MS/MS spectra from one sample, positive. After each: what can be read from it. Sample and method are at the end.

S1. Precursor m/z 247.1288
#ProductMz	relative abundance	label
70.0287	11	C3H4NO+ (C7H15NO4 lost)
84.0444	17	C4H6NO+ (C6H13NO4 lost)
86.0964	81	C5H12N+ (C5H7NO5 lost)
88.0394	26	C3H6NO2+ (C7H13NO3 lost)
132.1021	70	C6H14NO2+ (C4H5NO3 lost)
141.1026	20	C7H13N2O+ (C3H6O4 lost)
155.1179	11	C8H15N2O+ (C2H4O4 lost)
166.0874	18	C9H12NO2+ (CH7NO3 lost)
187.1080	19	C8H15N2O3+ (C2H4O2 lost)
201.1235	100	C9H17N2O3+ (CH2O2 lost)
212.0897	19
215.0891	29
229.1200	11
247.1251	48
Result: Likely formula C10H18N2O5 ([M+H]+, ion C10H19N2O5+). RT 252 s. Energy setting: 32.
Ranked candidates for C10H18N2O5 [M+H]+: beta-Aspartylleucine, CC(C)CC(NC(=O)CC(N)C(=O)O)C(=O)O: 43% | Asp-Ile, CCC(C)C(NC(=O)C(N)CC(=O)O)C(=O)O: 3% | none of these: 54%

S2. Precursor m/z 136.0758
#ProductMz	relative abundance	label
72.9372	4
91.0543	95	C7H7+ (CH3NO lost)
109.0647	4	C7H9O+ (HCN lost)
118.0652	7	C8H8N+ (H2O lost)
119.0492	70	C8H7O+ (NH3 lost)
136.0760	100	precursor
Result: Ion formula C8H10NO+; adduct and structure open. RT 253 s. Energy setting: 32.

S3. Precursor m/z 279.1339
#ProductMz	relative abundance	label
70.0653	12	C4H8N+ pyrrolinium (proline/pyrrolidine immonium)
114.0558	4	C5H8NO2+ from *N1CCCC1C(=O)O
116.0707	100	C5H10NO2+ from *N1CCCC1C(=O)O
119.0492	7	C8H7O+ (C6H12N2O3 lost)
136.0759	97	C8H10NO+ tyrosine immonium
147.0445	4	C9H7O2+ (C5H12N2O2 lost)
262.1088	5
279.1340	25	precursor
Result: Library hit: tyrosyl-proline; C14H18N2O4; [M+H]+; NC(Cc1ccc(O)cc1)C(=O)N1CCCC1C(=O)O. RT 254 s. Energy setting: 32.

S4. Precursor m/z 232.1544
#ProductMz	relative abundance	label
60.0810	9	C3H10N+ (C8H12O4 lost)
85.0285	100	C4H5O2+ (C7H17NO2 lost)
143.0702	8
173.0810	25	C8H13O4+ (C3H9N lost)
183.9107	10
217.9537	4
232.1540	72	precursor
Result: Lipid CAR 4:0 (C11H22NO4, [M]+), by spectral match. RT 256 s. Energy setting: 32.

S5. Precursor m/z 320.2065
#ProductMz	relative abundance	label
72.0808	13	C4H10N+
81.0699	14	C6H9+
84.0445	9	C4H6NO+
84.0807	10	C5H10N+
85.0284	39	C4H5O2+
99.0802	17	C6H11O+
110.0715	5
129.1023	24
145.0497	15	C6H9O4+ (C9H21NO2 lost)
188.0710	7
240.1344	5
243.1236	4	C12H19O5+ (C3H11NO lost)
253.1710	8
320.2065	100	precursor
Result: acylcarnitine; CAR 8:0;O2; C15H29NO6; [M+H]+. RT 257 s. Energy setting: 32.

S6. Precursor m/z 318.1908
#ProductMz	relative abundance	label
56.0496	11	C3H6N+
72.0807	11	C4H10N+
74.0602	32	C3H8NO+
84.0445	20	C4H6NO+
85.0284	23	C4H5O2+
110.0714	38
115.0754	20	C6H11O2+
145.0496	7	C6H9O4+ (C9H19NO2 lost)
209.1402	8	C12H19NO2+•
237.1299	8
241.1069	27	C12H17O5+ (C3H11NO lost)
284.1046	7
301.1288	30
318.1916	100	precursor
Result: [M+H]+ of CAR 8:1;O2, C15H27NO6 (rule-based lipid annotation). Only the carbons, unsaturation and extra oxygens of the chain are known. RT 258 s. Energy setting: 32.

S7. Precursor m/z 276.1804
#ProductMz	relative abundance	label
60.0808	5	C3H10N+
69.0709	4	C5H9+
85.0284	76	C4H5O2+ (C9H21NO3 lost)
103.0389	7	C4H7O3+ (C9H19NO2 lost)
145.0490	13	C6H9O4+ (C7H17NO lost)
199.0987	4
217.1074	7	C10H17O5+ (C3H9N lost)
239.0831	4
276.1808	100	precursor
Result: Level 3: CAR 6:0;O | C13H25NO5 | [M+H]+. RT 260 s. Energy setting: 32.

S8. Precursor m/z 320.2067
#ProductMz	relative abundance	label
60.0810	6	C3H10N+
81.0699	15	C6H9+
84.0444	8	C4H6NO+
84.0807	14	C5H10N+
85.0284	41	C4H5O2+
99.0803	22	C6H11O+
110.0713	11
112.1115	5	C7H14N+
129.1022	9
130.0497	9	C5H8NO3+ (C10H22O3 lost)
136.0756	7	C8H10NO+ (C7H20O5 lost)
145.0493	16	C6H9O4+ (C9H21NO2 lost)
183.1494	5
320.2068	100	precursor
Result: CAR 8:0;O2, C15H29NO6, [M+H]+; acylcarnitine by its class-specific fragments. The places of the oxygens and of any double bond are not determined. RT 261 s. Energy setting: 32.

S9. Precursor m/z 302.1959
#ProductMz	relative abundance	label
57.0336	4	C3H5O+
60.0811	8	C3H10N+
81.0699	9	C6H9+
85.0285	65	C4H5O2+
95.0856	18	C7H11+
103.0389	10	C4H7O3+ (C11H21NO2 lost)
123.0807	19	C8H11O+ (C7H17NO4 lost)
141.0911	14	C8H13O2+ (C7H15NO3 lost)
144.1018	4	C7H14NO2+ (C8H14O3 lost)
225.1120	8	C12H17O4+ (C3H11NO lost)
302.1963	100	precursor
Result: Level 3: CAR 8:1;O | C15H27NO5 | [M+H]+. The places of the oxygens and of any double bond are not determined. RT 263 s. Energy setting: 32.

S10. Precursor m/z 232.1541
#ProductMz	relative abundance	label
60.0811	8	C3H10N+ (C8H12O4 lost)
85.0284	100	C4H5O2+ (C7H17NO2 lost)
86.0962	14	C5H12N+ (C6H10O4 lost)
110.0714	9
118.0502	5	C4H8NO3+ (C7H14O lost)
143.0705	9	C7H11O3+ (C4H11NO lost)
159.0765	4
173.0807	27	C8H13O4+ (C3H9N lost)
183.9113	11
186.1130	21	C9H16NO3+ (C2H6O lost)
205.0400	5
217.9554	5
232.1549	85	precursor
Result: acylcarnitine; CAR 4:0; C11H21NO4; [M+H]+. The spectrum gives chain length, not branching or attachment site. RT 264 s. Energy setting: 32.

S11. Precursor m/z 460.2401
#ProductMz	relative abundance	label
72.0809	59	C4H10N+
84.0445	7	C4H6NO+
84.0808	6	C5H10N+
110.0713	9	C5H8N3+
127.0874	14	C6H11N2O+
129.1026	6	C6H13N2O+
141.1029	17	C7H13N2O+
148.0611	20
169.0957	15	C6H11N5O+•
186.1238	100	C8H16N3O2+
214.1189	69	C9H16N3O3+
247.1292	52	C10H19N2O5+
313.1896	28
356.1790	5	C11H26N5O8+ (C8H8 lost)
Result: Likely formula C19H33N5O8 ([M+H]+, ion C19H34N5O8+). RT 266 s. Energy setting: 32.
Ranked candidates for C19H33N5O8 [M+H]+: CC(C)C(NC(=O)C(N)CC(N)=O)C(=O)NC(C(=O)NC(CCC(=O)O)C(=O)O)C(C)C (in silico): 19% | none of these: 81%

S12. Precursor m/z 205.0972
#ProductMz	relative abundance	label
118.0652	6	C8H8N+ (C3H5NO2 lost)
144.0809	10	C10H10N+ (CH3NO2 lost)
146.0602	55	C9H8NO+ (C2H5NO lost)
159.0918	7	C10H11N2+ (CH2O2 lost)
188.0707	100	C11H10NO2+ (NH3 lost)
Result: [M+H]+, C11H12N2O2, NC(Cc1c[nH]c2ccccc12)C(=O)O, Tryptophan [level 2] Alternative with the same formula: O=C(O)CNCc1c[nH]c2ccccc12. RT 266 s. Energy setting: 32.

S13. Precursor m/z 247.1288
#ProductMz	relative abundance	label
70.0289	23	C3H4NO+ (C7H15NO4 lost)
74.0238	17	C2H4NO2+ (C8H15NO3 lost)
86.0965	89	C5H12N+ (C5H7NO5 lost)
88.0393	8	C3H6NO2+ (C7H13NO3 lost)
132.1021	56	C6H14NO2+ (C4H5NO3 lost)
155.1185	12	C8H15N2O+ (C2H4O4 lost)
201.1236	100	C9H17N2O3+ (CH2O2 lost)
215.0880	7
229.1214	5
247.1297	42	precursor
Result: Ion formula C10H19N2O5+; adduct and structure open. RT 267 s. Energy setting: 32.

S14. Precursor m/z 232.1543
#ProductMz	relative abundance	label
60.0811	8	C3H10N+ (C8H12O4 lost)
85.0285	100	C4H5O2+ (C7H17NO2 lost)
143.0704	10	C7H11O3+ (C4H11NO lost)
173.0807	25	C8H13O4+ (C3H9N lost)
183.9115	8
232.1540	77	precursor
Result: CAR 4:0, C11H21NO4, [M+H]+; acylcarnitine by its class-specific fragments. RT 268 s. Energy setting: 32.

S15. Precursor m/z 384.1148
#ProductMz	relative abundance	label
136.0630	6
162.0777	11	C7H8N5+
188.0575	4	C8H6N5O+ (C6H12O7 lost)
192.0514	7
206.0673	5	C8H8N5O2+ (C6H10O6 lost)
234.0613	8	C8H12NO7+ (C6H6N4O lost)
252.0726	100	C9H10N5O4+ from *n1cnc2c(NC(CC(=O)O)C(=O)O)ncnc21
384.1148	23	precursor
Result: Neutral formula C14H17N5O8 ([M+H]+); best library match S-N6-succinyladenosine, SMILES C(O)C1OC(n2cnc3c(NC(CC(=O)O)C(=O)O)ncnc32)C(O)C1O. RT 271 s. Energy setting: 32.

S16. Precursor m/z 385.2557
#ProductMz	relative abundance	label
70.0653	20	C4H8N+
86.0964	5	C5H12N+
112.0871	13	C5H10N3+
116.0709	9	C5H10NO2+
140.0821	4	C6H10N3O+
157.1084	13	C6H13N4O+
183.1490	10	C10H19N2O+
225.1715	26	C11H21N4O+ (C6H12N2O3 lost)
242.1971	6	C11H24N5O+ (C6H9NO3 lost)
252.0727	9
253.0754	17
270.1923	7	C12H24N5O2+ (C5H9NO2 lost)
288.2029	8	C12H26N5O3+ (C5H7NO lost)
385.2554	100	precursor
Result: Likely formula C17H32N6O4 ([M+H]+, ion C17H33N6O4+). Likely class: Carboxylic acids and derivatives. RT 272 s. Energy setting: 32.
Ranked candidates for C17H32N6O4 [M+H]+: Arg-Ile-Pro, CCC(C)C(NC(=O)C(N)CCCN=C(N)N)C(=O)N1CCCC1C(=O)O: 11% | none of these: 89%

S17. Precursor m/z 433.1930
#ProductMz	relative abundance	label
60.0446	44	C2H6NO+
70.0652	13	C4H8N+
84.0447	47	C4H6NO+
84.0809	16	C5H10N+
86.0965	100	C5H12N+
90.0555	14	C3H8NO2+
101.0720	12
110.0713	74	C5H8N3+
116.0712	39	C5H10NO2+
143.0815	16	C6H11N2O2+
159.0776	26
161.0948	16	C9H11N3+•
201.1232	77	C9H17N2O3+
205.0828	74	C7H13N2O5+
Result: Likely formula C17H28N4O9 ([M+H]+, ion C17H29N4O9+). RT 273 s. Energy setting: 32.

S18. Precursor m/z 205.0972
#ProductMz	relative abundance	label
118.0651	6	C8H8N+ (C3H5NO2 lost)
132.0818	4	C9H10N+ (C2H3NO2 lost)
144.0809	9	C10H10N+ (CH3NO2 lost)
146.0601	56	C9H8NO+ (C2H5NO lost)
159.0933	7
188.0707	100	C11H10NO2+ (NH3 lost)
190.9958	9
Result: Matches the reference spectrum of Tryptophan. Formula C11H12N2O2, ion [M+H]+, structure OC(=O)C(N)Cc1c[nH]c2ccccc12. The isomer O=C(O)CNCc1c[nH]c2ccccc12 fits about as well. RT 274 s. Energy setting: 32.

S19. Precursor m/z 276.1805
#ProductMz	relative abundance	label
60.0811	4	C3H10N+
69.0704	4	C5H9+
84.0817	4	C5H10N+ (C8H16O5 lost)
85.0284	57	C4H5O2+ (C9H21NO3 lost)
115.0755	9	C6H11O2+ (C7H15NO3 lost)
116.8930	3
145.0497	7	C6H9O4+ (C7H17NO lost)
199.0981	3
217.1081	9	C10H17O5+ (C3H9N lost)
218.8701	5
244.1665	4
253.1729	5
276.1814	100	precursor
Result: acylcarnitine; CAR 6:0;O; C13H25NO5; [M+H]+. RT 274 s. Energy setting: 32.

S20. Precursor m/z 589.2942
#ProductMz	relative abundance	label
60.0447	17	C2H6NO+
70.0651	24	C4H8N+
84.0446	65	C4H6NO+
84.0807	17	C5H10N+
86.0960	37	C5H12N+
101.0705	34	C4H9N2O+
110.0715	100	C5H8N3+
129.0650	20	C5H9N2O2+
129.1022	21	C6H13N2O+
184.0701	16
201.1228	35	C9H17N2O3+
242.1497	21	C11H20N3O3+
243.1335	32	C11H19N2O4+
260.1553	19
Result: Likely formula C23H40N8O10 ([M+H]+, ion C23H41N8O10+). RT 276 s. Energy setting: 32.

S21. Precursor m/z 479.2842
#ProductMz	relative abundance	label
138.0527	16	C5H9NNaO2+
154.0841	8	C6H13NNaO2+
251.1368	100	C11H20N2NaO3+
Result: Ion formula C22H40N4NaO6+; adduct and structure open. RT 276 s. Energy setting: 32.

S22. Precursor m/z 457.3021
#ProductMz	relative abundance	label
70.0652	4	C4H8N+
86.0965	35	C5H12N+
110.0713	8	C5H8N3+
116.0707	78	C5H10NO2+
229.1547	100	C11H21N2O3+
Result: Ion formula C22H41N4O6+; adduct and structure open. RT 277 s. Energy setting: 32.

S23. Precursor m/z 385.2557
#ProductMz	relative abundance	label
70.0653	16	C4H8N+
112.0868	10	C5H10N3+
116.0706	9	C5H10NO2+
140.0819	4	C6H10N3O+
157.1086	11	C6H13N4O+
183.1493	8	C10H19N2O+
225.1711	26	C11H21N4O+ (C6H12N2O3 lost)
242.1975	5	C11H24N5O+ (C6H9NO3 lost)
252.0730	3
253.0745	6
253.1684	5	C14H23NO3+•
270.1910	5
288.2030	7	C12H26N5O3+ (C5H7NO lost)
385.2556	100	precursor
Result: Likely formula C17H32N6O4 ([M+H]+, ion C17H33N6O4+). Likely class: Carboxylic acids and derivatives. RT 277 s. Energy setting: 32.
Ranked candidates for C17H32N6O4 [M+H]+: Arg-Ile-Pro, CCC(C)C(NC(=O)C(N)CCCN=C(N)N)C(=O)N1CCCC1C(=O)O: 11% | none of these: 89%

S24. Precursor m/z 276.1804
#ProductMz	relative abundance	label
60.0810	8	C3H10N+
69.0700	6	C5H9+
85.0284	82	C4H5O2+ (C9H21NO3 lost)
103.0390	7	C4H7O3+ (C9H19NO2 lost)
115.0753	7	C6H11O2+ (C7H15NO3 lost)
144.1019	4	C7H14NO2+ (C6H12O3 lost)
145.0496	14	C6H9O4+ (C7H17NO lost)
199.0965	4	C10H15O4+ (C3H11NO lost)
217.1069	10	C10H17O5+ (C3H9N lost)
276.1805	100	precursor
Result: CAR 6:0;O, C13H25NO5, [M+H]+; acylcarnitine by its class-specific fragments. RT 279 s. Energy setting: 32.

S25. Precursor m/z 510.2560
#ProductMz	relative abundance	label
70.0653	10	C4H8N+
84.0445	11	C4H6NO+
84.0809	15	C5H10N+
86.0965	37	C5H12N+
110.0715	32	C5H8N3+
129.1024	13	C6H13N2O+
130.0499	28	C5H8NO3+
136.0756	100	C8H10NO+
147.0764	70	C5H11N2O3+
223.1064	15	C9H13N5O2+•
310.1393	41	C14H20N3O5+
346.1759	11	C18H24N3O4+ (C5H12N2O4 lost)
397.1719	9	C17H25N4O7+ (C6H11NO lost)
510.2549	21	precursor
Result: Likely formula C23H35N5O8 ([M+H]+, ion C23H36N5O8+). RT 279 s. Energy setting: 32.
Ranked candidates for C23H35N5O8 [M+H]+: CCC(C)C(N)C(=O)NC(CO)C(=O)NC(Cc1ccc(O)cc1)C(=O)NC(CCC(N)=O)C(=O)O (in silico): 13% | none of these: 87%

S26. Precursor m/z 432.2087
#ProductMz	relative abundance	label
86.0962	19	C5H12N+
87.0554	21	C3H7N2O+
124.0396	14	C6H6NO2+
141.1027	9	C7H13N2O+
145.0609	8	C5H9N2O3+
156.1020	7	C8H14NO2+
170.0443	19	C7H8NO4+
183.1137	8	C9H15N2O2+
187.0710	29	C7H11N2O4+
201.1234	100	C9H17N2O3+
204.0983	55	C7H14N3O4+
229.1187	33	C10H17N2O4+
343.1595	7
344.1439	19
Result: Likely formula C17H29N5O8 ([M+H]+, ion C17H30N5O8+). Likely class: Polypeptides. RT 280 s. Energy setting: 32.

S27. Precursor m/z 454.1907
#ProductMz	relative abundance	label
70.0650	4	C4H8N+
72.0806	7	C4H10N+
84.0441	7	C4H6NO+
84.0805	5	C5H10N+
110.0716	26	C5H8N3+
129.1017	5	C6H13N2O+
155.0438	15
251.0977	4
268.1263	23
322.1367	4
339.1639	31	C13H24N4NaO5+ (C4H5NO3 lost)
366.1262	13	C14H21N3NaO7+ (C3H8N2O lost)
383.1543	37	C14H24N4NaO7+ (C3H5NO lost)
454.1904	100	precursor
Result: Likely formula C17H29N5O8 ([M+Na]+, ion C17H29N5NaO8+). RT 280 s. Energy setting: 32.

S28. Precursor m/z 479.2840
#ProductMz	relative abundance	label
138.0526	15	C5H9NNaO2+
154.0840	8	C6H13NNaO2+
251.1367	100	C11H20N2NaO3+
Result: Ion formula C22H40N4NaO6+; adduct and structure open. RT 280 s. Energy setting: 32.

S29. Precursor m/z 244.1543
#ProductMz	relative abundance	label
83.0491	12	C5H7O+ (C7H15NO3 lost)
85.0285	100	C4H5O2+ (C8H17NO2 lost)
101.0603	6	C5H9O2+ (C7H13NO2 lost)
185.0809	43	C9H13O4+ (C3H9N lost)
244.1543	60	precursor
Result: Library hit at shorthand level: CAR 5:1 | C12H22NO4 | [M]+. RT 282 s. Energy setting: 32.

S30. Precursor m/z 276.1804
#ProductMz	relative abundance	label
60.0807	7	C3H10N+
69.0698	3	C5H9+
85.0285	80	C4H5O2+ (C9H21NO3 lost)
103.0391	6	C4H7O3+ (C9H19NO2 lost)
115.0757	9	C6H11O2+ (C7H15NO3 lost)
144.1011	4	C7H14NO2+ (C6H12O3 lost)
145.0496	11	C6H9O4+ (C7H17NO lost)
217.1063	7	C10H17O5+ (C3H9N lost)
276.1809	100	precursor
Result: CAR 6:0;O, C13H25NO5, [M+H]+; acylcarnitine by its class-specific fragments. Only the carbons, unsaturation and extra oxygens of the chain are known. RT 283 s. Energy setting: 32.

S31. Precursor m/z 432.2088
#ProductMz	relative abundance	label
86.0964	28	C5H12N+
87.0554	24	C3H7N2O+
88.0393	8	C3H6NO2+
124.0392	16	C6H6NO2+
141.1023	8	C7H13N2O+
145.0613	10	C5H9N2O3+
170.0448	22	C7H8NO4+
183.1140	10
187.0714	30	C7H11N2O4+
201.1234	100	C9H17N2O3+
204.0977	58	C7H14N3O4+
229.1186	31	C10H17N2O4+
343.1616	8	C14H23N4O6+ (C3H7NO2 lost)
344.1458	18	C14H22N3O7+ (C3H8N2O lost)
Result: Likely formula C17H29N5O8 ([M+H]+, ion C17H30N5O8+). RT 284 s. Energy setting: 32.

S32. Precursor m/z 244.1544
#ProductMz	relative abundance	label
83.0492	18	C5H7O+ (C7H15NO3 lost)
85.0285	100	C4H5O2+ (C8H17NO2 lost)
101.0597	6	C5H9O2+ (C7H13NO2 lost)
185.0811	47	C9H13O4+ (C3H9N lost)
244.1545	62	precursor
Result: [M]+ of CAR 5:1, C12H22NO4; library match, given at the level the spectrum supports. RT 288 s. Energy setting: 32.

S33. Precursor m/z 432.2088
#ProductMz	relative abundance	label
84.0806	9	C5H10N+
86.0966	33	C5H12N+
87.0555	11	C3H7N2O+
110.0715	23	C5H8N3+
124.0393	9	C6H6NO2+
129.1025	11	C6H13N2O+
170.0453	13
187.0714	22	C7H11N2O4+
201.1236	100	C9H17N2O3+
204.0983	29	C7H14N3O4+
205.0816	23	C7H13N2O5+
229.1178	34	C10H17N2O4+
251.1514	11
344.1446	17	C14H22N3O7+ (C3H8N2O lost)
Result: Likely formula C17H29N5O8 ([M+H]+, ion C17H30N5O8+). RT 288 s. Energy setting: 32.

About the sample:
Mass spectrometer: Thermo Q Exactive HF-X Orbitrap
Run type: pooled QC
Sample: material: Seminal plasma; chromatography: Reversed phase; Acquity UPLC HSS T3 C18 (100 x 2.1mm, 1.8um)
Project: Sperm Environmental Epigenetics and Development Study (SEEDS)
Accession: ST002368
